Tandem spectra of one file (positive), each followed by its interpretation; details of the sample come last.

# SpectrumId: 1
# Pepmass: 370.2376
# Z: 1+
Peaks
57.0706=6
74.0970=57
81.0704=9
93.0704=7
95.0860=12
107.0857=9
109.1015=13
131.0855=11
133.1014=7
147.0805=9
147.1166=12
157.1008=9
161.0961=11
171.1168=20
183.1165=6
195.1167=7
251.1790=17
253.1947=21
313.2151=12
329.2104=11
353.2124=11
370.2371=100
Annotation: Ion formula C23H32NO3+; adduct and structure open. (p = 0.92). Eluted at 6.6 min.
Peaks: 57.0706: C4H9+; 74.0970: C4H12N+; 81.0704: C6H9+; 93.0704: C7H9+; 95.0860: C7H11+; 107.0857: C8H11+; 109.1015: C8H13+; 161.0961: C11H13O+; 183.1165: C14H15+ (loss of C9H17NO3); 195.1167: C15H15+ (loss of C8H17NO3); 251.1790: C19H23+ (loss of C4H9NO3); 253.1947: C19H25+ (loss of C4H7NO3); 353.2124: C23H29O3+ (loss of NH3); 370.2371: C23H32NO3+ (precursor)

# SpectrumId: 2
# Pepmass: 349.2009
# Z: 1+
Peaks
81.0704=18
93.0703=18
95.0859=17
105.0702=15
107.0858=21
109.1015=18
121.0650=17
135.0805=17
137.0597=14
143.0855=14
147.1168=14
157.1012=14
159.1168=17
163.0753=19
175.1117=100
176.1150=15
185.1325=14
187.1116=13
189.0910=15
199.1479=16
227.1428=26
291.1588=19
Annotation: Ion formula C20H29O5+; adduct and structure open. (p = 1.00). Eluted at 6.7 min.
Peaks: 81.0704: C6H9+; 93.0703: C7H9+; 95.0859: C7H11+; 105.0702: C8H9+; 107.0858: C8H11+; 109.1015: C8H13+; 121.0650: C8H9O+; 135.0805: C9H11O+; 137.0597: C8H9O2+; 143.0855: C11H11+; 163.0753: C10H11O2+ (loss of C10H18O3); 175.1117: C12H15O+ (loss of C8H14O4); 185.1325: C14H17+ (loss of C6H12O5); 187.1116: C13H15O+ (loss of C7H14O4); 189.0910: C12H13O2+ (loss of C8H16O3); 199.1479: C15H19+ (loss of C5H10O5); 227.1428: C16H19O+ (loss of C4H10O4); 291.1588: C17H23O4+ (loss of C3H6O)

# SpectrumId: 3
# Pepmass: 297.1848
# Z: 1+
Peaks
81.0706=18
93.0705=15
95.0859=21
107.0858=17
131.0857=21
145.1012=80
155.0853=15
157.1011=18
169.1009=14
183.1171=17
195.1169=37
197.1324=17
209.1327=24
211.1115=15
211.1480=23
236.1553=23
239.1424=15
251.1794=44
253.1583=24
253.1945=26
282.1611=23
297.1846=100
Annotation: Ion formula C20H25O2+; adduct and structure open. (p = 1.00). Eluted at 6.5 min.
Peaks: 81.0706: C6H9+; 93.0705: C7H9+; 95.0859: C7H11+; 107.0858: C8H11+ (loss of C12H14O2); 155.0853: C12H11+ (loss of C8H14O2); 169.1009: C13H13+ (loss of C7H12O2); 183.1171: C14H15+ (loss of C6H10O2); 195.1169: C15H15+ (loss of C5H10O2); 197.1324: C15H17+ (loss of C5H8O2); 209.1327: C16H17+ (loss of C4H8O2); 211.1115: C15H15O+ (loss of C5H10O); 211.1480: C16H19+ (loss of C4H6O2); 236.1553: C18H20+•; 251.1794: C19H23+ (loss of CH2O2); 253.1583: C18H21O+ (loss of C2H4O); 253.1945: C19H25+ (loss of CO2); 282.1611: C19H22O2+•; 297.1846: C20H25O2+ (precursor)
Structure candidates, most likely first: CC(C)(O)c1ccc2c(c1)C(O)CC1C(C)(C(=O)O)CCCC21C as [M+H-2H2O]+ (0.15); CC1=C(C(=O)O)CCC2(C)c3ccc(C(C)(C)O)cc3CCC12 as [M+H-H2O]+ (0.05); something else (0.80)

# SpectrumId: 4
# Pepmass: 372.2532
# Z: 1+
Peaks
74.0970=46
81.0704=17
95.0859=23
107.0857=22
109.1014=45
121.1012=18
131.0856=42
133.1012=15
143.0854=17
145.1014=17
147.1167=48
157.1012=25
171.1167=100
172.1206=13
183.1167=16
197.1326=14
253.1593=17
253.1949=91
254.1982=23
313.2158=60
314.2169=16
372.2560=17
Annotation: Likely formula C23H33NO3 ([M+H]+, ion C23H34NO3+). (p = 0.84). Eluted at 6.5 min.
Peaks: 74.0970: C4H12N+; 81.0704: C6H9+; 95.0859: C7H11+; 107.0857: C8H11+; 109.1014: C8H13+; 143.0854: C11H11+; 183.1167: C14H15+ (loss of C9H19NO3); 197.1326: C15H17+ (loss of C8H17NO3); 253.1593: C18H21O+ (loss of C5H13NO2); 253.1949: C19H25+ (loss of C4H9NO3); 313.2158: C21H29O2+ (loss of C2H5NO); 372.2560: C23H34NO3+ (precursor)

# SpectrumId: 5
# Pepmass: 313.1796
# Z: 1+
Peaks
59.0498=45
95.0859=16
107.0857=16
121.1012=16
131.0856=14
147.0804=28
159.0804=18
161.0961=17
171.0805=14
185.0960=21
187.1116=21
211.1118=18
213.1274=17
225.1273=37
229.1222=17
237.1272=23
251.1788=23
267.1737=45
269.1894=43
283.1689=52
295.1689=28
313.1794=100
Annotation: Ion formula C20H25O3+; adduct and structure open. (p = 0.99). Eluted at 6.6 min.
Peaks: 59.0498: C3H7O+; 95.0859: C7H11+; 107.0857: C8H11+; 159.0804: C11H11O+ (loss of C9H14O2); 161.0961: C11H13O+ (loss of C9H12O2); 171.0805: C12H11O+ (loss of C8H14O2); 185.0960: C13H13O+ (loss of C7H12O2); 187.1116: C13H15O+ (loss of C7H10O2); 211.1118: C15H15O+ (loss of C5H10O2); 213.1274: C15H17O+ (loss of C5H8O2); 225.1273: C16H17O+ (loss of C4H8O2); 229.1222: C15H17O2+ (loss of C5H8O); 237.1272: C17H17O+ (loss of C3H8O2); 251.1788: C19H23+ (loss of CH2O3); 283.1689: C19H23O2+ (loss of CH2O); 295.1689: C20H23O2+ (loss of H2O); 313.1794: C20H25O3+ (precursor)

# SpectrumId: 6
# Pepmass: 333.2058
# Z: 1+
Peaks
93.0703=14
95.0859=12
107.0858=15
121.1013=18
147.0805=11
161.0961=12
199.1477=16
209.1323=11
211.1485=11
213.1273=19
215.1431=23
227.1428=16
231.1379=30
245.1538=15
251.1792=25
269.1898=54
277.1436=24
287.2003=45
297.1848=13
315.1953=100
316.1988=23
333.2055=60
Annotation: Ion formula C20H29O4+; adduct and structure open. (p = 1.00). Eluted at 6.5 min.
Peaks: 93.0703: C7H9+; 95.0859: C7H11+; 107.0858: C8H11+; 161.0961: C11H13O+ (loss of C9H16O3); 199.1477: C15H19+ (loss of C5H10O4); 211.1485: C16H19+ (loss of C4H10O4); 213.1273: C15H17O+ (loss of C5H12O3); 215.1431: C15H19O+ (loss of C5H10O3); 227.1428: C16H19O+ (loss of C4H10O3); 231.1379: C15H19O2+ (loss of C5H10O2); 245.1538: C16H21O2+ (loss of C4H8O2); 251.1792: C19H23+ (loss of CH6O4); 269.1898: C19H25O+ (loss of CH2O2 + H2O); 277.1436: C16H21O4+ (loss of C4H8); 287.2003: C19H27O2+ (loss of CH2O2); 297.1848: C20H25O2+ (loss of 2 H2O); 315.1953: C20H27O3+ (loss of H2O); 333.2055: C20H29O4+ (precursor)

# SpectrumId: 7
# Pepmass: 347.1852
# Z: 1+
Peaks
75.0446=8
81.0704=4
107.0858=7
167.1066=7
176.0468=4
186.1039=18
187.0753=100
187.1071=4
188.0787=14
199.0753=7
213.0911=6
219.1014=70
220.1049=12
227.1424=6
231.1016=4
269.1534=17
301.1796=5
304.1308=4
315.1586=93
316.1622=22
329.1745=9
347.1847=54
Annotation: Likely formula C20H26O5 ([M+H]+, ion C20H27O5+). (p = 0.93). Eluted at 6.5 min.
Peaks: 75.0446: C3H7O2+; 81.0704: C6H9+; 107.0858: C8H11+; 167.1066: C10H15O2+ (loss of C10H12O3); 186.1039: C13H14O+•; 187.0753: C12H11O2+ (loss of C8H16O3); 199.0753: C13H11O2+ (loss of C7H16O3); 213.0911: C14H13O2+ (loss of C6H14O3); 219.1014: C13H15O3+ (loss of C7H12O2); 227.1424: C16H19O+ (loss of C4H8O4); 231.1016: C14H15O3+ (loss of C6H12O2); 269.1534: C18H21O2+ (loss of C2H6O3); 301.1796: C19H25O3+ (loss of CH2O2); 315.1586: C19H23O4+ (loss of CH4O); 329.1745: C20H25O4+ (loss of H2O); 347.1847: C20H27O5+ (precursor)
Structure candidates for C20H26O5 [M+H]+, most likely first: COC(=O)C1(C)CCCC2(C)c3cc(OC)c(C(=O)O)cc3CCC12 (0.16); COC(=O)c1cc(O)cc2c1CCC1C(C)(C(=O)OC)CCCC21C (0.08); COC(=O)c1cc2c(cc1O)C1(C)CCCC(C)(C(=O)OC)C1CC2 (0.07); COC(=O)c1cc2c(cc1OC)C1CCCC(C)(C(=O)OC)C1CC2 (0.05); something else (0.64)

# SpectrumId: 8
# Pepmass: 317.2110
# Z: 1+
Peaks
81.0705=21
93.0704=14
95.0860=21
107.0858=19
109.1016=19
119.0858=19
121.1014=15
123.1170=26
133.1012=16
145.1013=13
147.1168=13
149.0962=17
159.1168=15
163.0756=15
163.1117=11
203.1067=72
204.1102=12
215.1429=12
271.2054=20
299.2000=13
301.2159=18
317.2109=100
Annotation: Ion formula C20H29O3+; adduct and structure open. (p = 0.98). Eluted at 6.7 min.
Peaks: 81.0705: C6H9+; 93.0704: C7H9+; 95.0860: C7H11+; 107.0858: C8H11+; 109.1016: C8H13+; 119.0858: C9H11+ (loss of C11H18O3); 149.0962: C10H13O+ (loss of C10H16O2); 163.0756: C10H11O2+ (loss of C10H18O); 163.1117: C11H15O+ (loss of C9H14O2); 203.1067: C13H15O2+ (loss of C7H14O); 215.1429: C15H19O+ (loss of C5H10O2); 271.2054: C19H27O+ (loss of CH2O2); 299.2000: C20H27O2+ (loss of H2O); 317.2109: C20H29O3+ (precursor)

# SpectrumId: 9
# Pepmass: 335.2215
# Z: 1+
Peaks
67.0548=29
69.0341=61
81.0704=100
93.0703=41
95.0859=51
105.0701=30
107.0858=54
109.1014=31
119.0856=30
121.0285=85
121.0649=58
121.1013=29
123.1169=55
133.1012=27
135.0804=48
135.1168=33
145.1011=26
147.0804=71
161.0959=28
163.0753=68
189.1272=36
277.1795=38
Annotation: Likely formula C20H30O4 ([M+H]+, ion C20H31O4+). (p = 0.90). Eluted at 6.7 min.
Peaks: 67.0548: C5H7+; 69.0341: C4H5O+; 81.0704: C6H9+; 93.0703: C7H9+; 95.0859: C7H11+; 105.0701: C8H9+; 107.0858: C8H11+; 109.1014: C8H13+; 119.0856: C9H11+; 121.0285: C7H5O2+; 121.0649: C8H9O+; 135.0804: C9H11O+; 161.0959: C11H13O+ (loss of C9H18O3); 163.0753: C10H11O2+ (loss of C10H20O2); 189.1272: C13H17O+ (loss of C7H14O3); 277.1795: C17H25O3+ (loss of C3H6O)

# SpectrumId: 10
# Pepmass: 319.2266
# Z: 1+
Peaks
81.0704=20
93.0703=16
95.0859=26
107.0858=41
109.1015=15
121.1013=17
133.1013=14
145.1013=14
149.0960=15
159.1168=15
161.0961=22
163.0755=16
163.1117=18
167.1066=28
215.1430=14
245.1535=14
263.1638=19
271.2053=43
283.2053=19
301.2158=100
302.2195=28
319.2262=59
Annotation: Ion formula C20H31O3+; adduct and structure open. (p = 1.00). Eluted at 6.5 min.
Peaks: 81.0704: C6H9+; 93.0703: C7H9+; 95.0859: C7H11+; 107.0858: C8H11+; 109.1015: C8H13+; 149.0960: C10H13O+ (loss of C10H18O2); 161.0961: C11H13O+ (loss of C9H18O2); 163.0755: C10H11O2+ (loss of C10H20O); 163.1117: C11H15O+ (loss of C9H16O2); 167.1066: C10H15O2+ (loss of C10H16O); 215.1430: C15H19O+ (loss of C5H12O2); 245.1535: C16H21O2+ (loss of C4H10O); 263.1638: C16H23O3+ (loss of C4H8); 271.2053: C19H27O+ (loss of CH4O2); 283.2053: C20H27O+ (loss of 2 H2O); 301.2158: C20H29O2+ (loss of H2O); 319.2262: C20H31O3+ (precursor)

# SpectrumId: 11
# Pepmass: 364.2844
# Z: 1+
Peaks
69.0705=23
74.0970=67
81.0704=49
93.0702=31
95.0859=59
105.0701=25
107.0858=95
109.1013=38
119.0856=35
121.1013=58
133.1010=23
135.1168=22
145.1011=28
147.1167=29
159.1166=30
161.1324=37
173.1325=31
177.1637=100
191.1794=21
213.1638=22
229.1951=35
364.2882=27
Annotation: Ion formula C22H38NO3+; adduct and structure open. (p = 1.00). Eluted at 6.5 min.
Peaks: 69.0705: C5H9+; 74.0970: C4H12N+; 81.0704: C6H9+; 93.0702: C7H9+; 95.0859: C7H11+; 105.0701: C8H9+; 107.0858: C8H11+; 109.1013: C8H13+; 119.0856: C9H11+; 161.1324: C12H17+; 177.1637: C13H21+ (loss of C9H17NO3); 191.1794: C14H23+ (loss of C8H15NO3); 229.1951: C17H25+ (loss of C5H13NO3); 364.2882: C22H38NO3+ (precursor)

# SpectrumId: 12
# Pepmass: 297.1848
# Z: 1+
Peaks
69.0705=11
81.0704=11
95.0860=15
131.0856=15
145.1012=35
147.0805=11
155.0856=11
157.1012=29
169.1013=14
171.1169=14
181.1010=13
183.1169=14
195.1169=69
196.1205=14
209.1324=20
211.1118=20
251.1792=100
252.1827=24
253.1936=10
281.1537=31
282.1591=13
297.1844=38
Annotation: Ion formula C20H25O2+; adduct and structure open. (p = 1.00). Eluted at 6.7 min.
Peaks: 69.0705: C5H9+; 81.0704: C6H9+; 95.0860: C7H11+; 155.0856: C12H11+ (loss of C8H14O2); 169.1013: C13H13+ (loss of C7H12O2); 181.1010: C14H13+ (loss of C6H12O2); 183.1169: C14H15+ (loss of C6H10O2); 195.1169: C15H15+ (loss of C5H10O2); 209.1324: C16H17+ (loss of C4H8O2); 211.1118: C15H15O+ (loss of C5H10O); 251.1792: C19H23+ (loss of CH2O2); 281.1537: C19H21O2+ (loss of CH4); 297.1844: C20H25O2+ (precursor)

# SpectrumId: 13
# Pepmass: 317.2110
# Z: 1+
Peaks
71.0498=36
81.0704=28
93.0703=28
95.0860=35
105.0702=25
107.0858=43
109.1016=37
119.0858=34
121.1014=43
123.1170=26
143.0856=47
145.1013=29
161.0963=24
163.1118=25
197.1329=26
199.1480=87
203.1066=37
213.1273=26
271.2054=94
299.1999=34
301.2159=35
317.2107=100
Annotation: Ion formula C20H29O3+; adduct and structure open. (p = 1.00). Eluted at 6.6 min.
Peaks: 71.0498: C4H7O+; 81.0704: C6H9+; 93.0703: C7H9+; 95.0860: C7H11+; 105.0702: C8H9+; 107.0858: C8H11+; 109.1016: C8H13+; 119.0858: C9H11+ (loss of C11H18O3); 143.0856: C11H11+ (loss of C9H18O3); 161.0963: C11H13O+ (loss of C9H16O2); 163.1118: C11H15O+ (loss of C9H14O2); 197.1329: C15H17+ (loss of C5H12O3); 199.1480: C15H19+ (loss of C5H10O3); 203.1066: C13H15O2+ (loss of C7H14O); 213.1273: C15H17O+ (loss of C5H12O2); 271.2054: C19H27O+ (loss of CH2O2); 317.2107: C20H29O3+ (precursor)

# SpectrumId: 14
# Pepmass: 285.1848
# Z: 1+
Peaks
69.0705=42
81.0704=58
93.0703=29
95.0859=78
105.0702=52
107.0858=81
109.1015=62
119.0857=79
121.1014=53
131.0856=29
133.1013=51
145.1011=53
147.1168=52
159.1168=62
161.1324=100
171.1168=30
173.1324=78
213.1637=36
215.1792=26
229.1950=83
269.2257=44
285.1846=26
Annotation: Ion formula C19H25O2+; adduct and structure open. (p = 1.00). Eluted at 6.5 min.
Peaks: 69.0705: C5H9+; 81.0704: C6H9+; 93.0703: C7H9+ (loss of C12H16O2); 95.0859: C7H11+ (loss of C12H14O2); 105.0702: C8H9+ (loss of C11H16O2); 107.0858: C8H11+ (loss of C11H14O2); 109.1015: C8H13+ (loss of C11H12O2); 119.0857: C9H11+ (loss of C10H14O2); 161.1324: C12H17+ (loss of C7H8O2); 213.1637: C16H21+ (loss of C3H4O2); 215.1792: C16H23+ (loss of C3H2O2); 229.1950: C17H25+ (loss of C2O2); 285.1846: C19H25O2+ (precursor)

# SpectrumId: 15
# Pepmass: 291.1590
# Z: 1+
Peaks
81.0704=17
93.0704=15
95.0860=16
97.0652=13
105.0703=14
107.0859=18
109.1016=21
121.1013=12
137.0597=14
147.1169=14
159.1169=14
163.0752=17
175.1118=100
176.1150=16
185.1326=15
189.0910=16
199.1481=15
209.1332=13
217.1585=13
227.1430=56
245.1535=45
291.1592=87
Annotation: Ion formula C17H23O4+; adduct and structure open. (p = 1.00). Eluted at 6.6 min.
Peaks: 81.0704: C6H9+; 93.0704: C7H9+ (loss of C10H14O4); 95.0860: C7H11+ (loss of C10H12O4); 97.0652: C6H9O+ (loss of C11H14O3); 105.0703: C8H9+ (loss of C9H14O4); 107.0859: C8H11+ (loss of C9H12O4); 109.1016: C8H13+ (loss of C9H10O4); 137.0597: C8H9O2+ (loss of C9H14O2); 163.0752: C10H11O2+ (loss of C7H12O2); 175.1118: C12H15O+ (loss of C5H8O3); 185.1326: C14H17+ (loss of C3H6O4); 189.0910: C12H13O2+ (loss of C5H10O2); 199.1481: C15H19+ (loss of C2H4O4); 209.1332: C16H17+ (loss of CH6O4); 217.1585: C15H21O+ (loss of C2H2O3); 227.1430: C16H19O+ (loss of CH2O2 + H2O); 245.1535: C16H21O2+ (loss of CH2O2); 291.1592: C17H23O4+ (precursor)

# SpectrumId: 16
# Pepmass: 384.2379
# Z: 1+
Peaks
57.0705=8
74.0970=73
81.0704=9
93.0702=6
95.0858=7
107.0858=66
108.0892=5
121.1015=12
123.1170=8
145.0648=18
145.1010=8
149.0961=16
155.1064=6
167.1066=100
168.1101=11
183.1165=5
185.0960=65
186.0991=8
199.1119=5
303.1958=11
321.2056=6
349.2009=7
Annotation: Ion formula C20H34NO6+; adduct and structure open. (p = 0.99). Eluted at 6.5 min.
Peaks: 57.0705: C4H9+; 81.0704: C6H9+; 93.0702: C7H9+; 95.0858: C7H11+; 107.0858: C8H11+; 145.0648: C10H9O+; 149.0961: C10H13O+; 155.1064: C9H15O2+; 167.1066: C10H15O2+; 183.1165: C14H15+; 185.0960: C13H13O+ (loss of C7H21NO5); 199.1119: C14H15O+ (loss of C6H19NO5); 303.1958: C19H27O3+ (loss of CH7NO3); 321.2056: C19H29O4+ (loss of CH5NO2); 349.2009: C20H29O5+ (loss of H2O + NH3)

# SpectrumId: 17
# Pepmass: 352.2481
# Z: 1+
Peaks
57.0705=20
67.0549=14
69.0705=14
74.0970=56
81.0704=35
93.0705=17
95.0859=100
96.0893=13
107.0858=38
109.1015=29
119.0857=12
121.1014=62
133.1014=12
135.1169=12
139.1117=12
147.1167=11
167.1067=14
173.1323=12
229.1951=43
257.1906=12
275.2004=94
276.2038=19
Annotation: Ion formula C20H34NO4+; adduct and structure open. (p = 1.00). Eluted at 6.6 min.
Peaks: 57.0705: C4H9+; 67.0549: C5H7+; 69.0705: C5H9+; 81.0704: C6H9+; 93.0705: C7H9+; 95.0859: C7H11+; 107.0858: C8H11+; 109.1015: C8H13+; 119.0857: C9H11+; 139.1117: C9H15O+; 167.1067: C10H15O2+ (loss of C10H19NO2); 229.1951: C17H25+ (loss of C3H9NO4); 257.1906: C18H25O+ (loss of C2H9NO3); 275.2004: C18H27O2+ (loss of C2H7NO2)

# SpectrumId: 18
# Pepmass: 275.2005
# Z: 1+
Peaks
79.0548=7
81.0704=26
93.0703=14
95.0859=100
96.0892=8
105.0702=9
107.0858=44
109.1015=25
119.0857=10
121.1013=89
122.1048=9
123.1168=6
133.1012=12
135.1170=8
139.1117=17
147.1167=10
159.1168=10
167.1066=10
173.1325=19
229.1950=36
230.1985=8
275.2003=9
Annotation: Level 3: related to the [M+H]+ ion of 7-ethenyl-1,4a,7-trimethyl-3,4,4b,5,6,9,10,10a-octahydro-2H-phenanthrene-1-carboxylic acid, C=CC1(C)C=C2CCC3C(C)(C(=O)O)CCCC3(C)C2CC1, with -C2H4 (-28.0313 Da). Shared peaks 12, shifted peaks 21. So [M+H]+ of C18H26O2. The scaffold is a hypothesis. Co-elutes with scan 17, which gives this ion as a fragment: possibly formed in the source. Eluted at 6.6 min.
Peaks: 79.0548: C6H7+ (loss of C12H20O2); 81.0704: C6H9+ (loss of C12H18O2); 93.0703: C7H9+ (loss of C11H18O2); 95.0859: C7H11+ (loss of C11H16O2); 105.0702: C8H9+ (loss of C10H18O2); 107.0858: C8H11+ (loss of C10H16O2); 109.1015: C8H13+ (loss of C10H14O2); 119.0857: C9H11+ (loss of C9H16O2); 139.1117: C9H15O+ (loss of C9H12O); 167.1066: C10H15O2+ (loss of C8H12); 229.1950: C17H25+ (loss of CH2O2); 275.2003: C18H27O2+ (precursor)

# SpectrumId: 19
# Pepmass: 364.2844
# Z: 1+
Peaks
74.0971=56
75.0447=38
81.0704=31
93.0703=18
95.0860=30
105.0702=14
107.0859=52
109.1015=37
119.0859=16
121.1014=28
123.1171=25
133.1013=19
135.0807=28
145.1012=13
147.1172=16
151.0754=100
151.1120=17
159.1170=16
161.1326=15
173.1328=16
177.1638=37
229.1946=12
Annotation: Ion formula C22H38NO3+; adduct and structure open. (p = 1.00). Eluted at 6.6 min.
Peaks: 74.0971: C4H12N+; 75.0447: C3H7O2+; 81.0704: C6H9+; 93.0703: C7H9+; 95.0860: C7H11+; 105.0702: C8H9+; 107.0859: C8H11+; 109.1015: C8H13+; 119.0859: C9H11+; 135.0807: C9H11O+; 151.0754: C9H11O2+; 151.1120: C10H15O+; 161.1326: C12H17+; 177.1638: C13H21+ (loss of C9H17NO3); 229.1946: C17H25+ (loss of C5H13NO3)

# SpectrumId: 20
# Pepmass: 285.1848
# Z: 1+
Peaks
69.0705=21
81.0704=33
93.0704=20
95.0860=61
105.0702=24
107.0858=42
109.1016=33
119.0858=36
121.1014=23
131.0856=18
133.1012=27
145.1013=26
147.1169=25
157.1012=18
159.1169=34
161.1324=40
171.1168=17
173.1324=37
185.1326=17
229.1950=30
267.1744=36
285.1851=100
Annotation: Ion formula C19H25O2+; adduct and structure open. (p = 1.00). Eluted at 6.6 min.
Peaks: 69.0705: C5H9+; 81.0704: C6H9+; 93.0704: C7H9+ (loss of C12H16O2); 95.0860: C7H11+ (loss of C12H14O2); 105.0702: C8H9+ (loss of C11H16O2); 107.0858: C8H11+ (loss of C11H14O2); 109.1016: C8H13+ (loss of C11H12O2); 119.0858: C9H11+ (loss of C10H14O2); 161.1324: C12H17+ (loss of C7H8O2); 185.1326: C14H17+ (loss of C5H8O2); 229.1950: C17H25+ (loss of C2O2); 267.1744: C19H23O+ (loss of H2O); 285.1851: C19H25O2+ (precursor)

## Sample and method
Source given for the study: environmental samples
MS platform: Q Exactive HF
Preparation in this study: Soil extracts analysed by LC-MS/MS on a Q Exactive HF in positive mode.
Run details: setting: forest; material: forest soil; method: positive mode LC-MS/MS, Q Exactive HF
Project: Tuebingen Forest Soil Meta-Metabolome
Tags: Soil, Meta-Metabolome
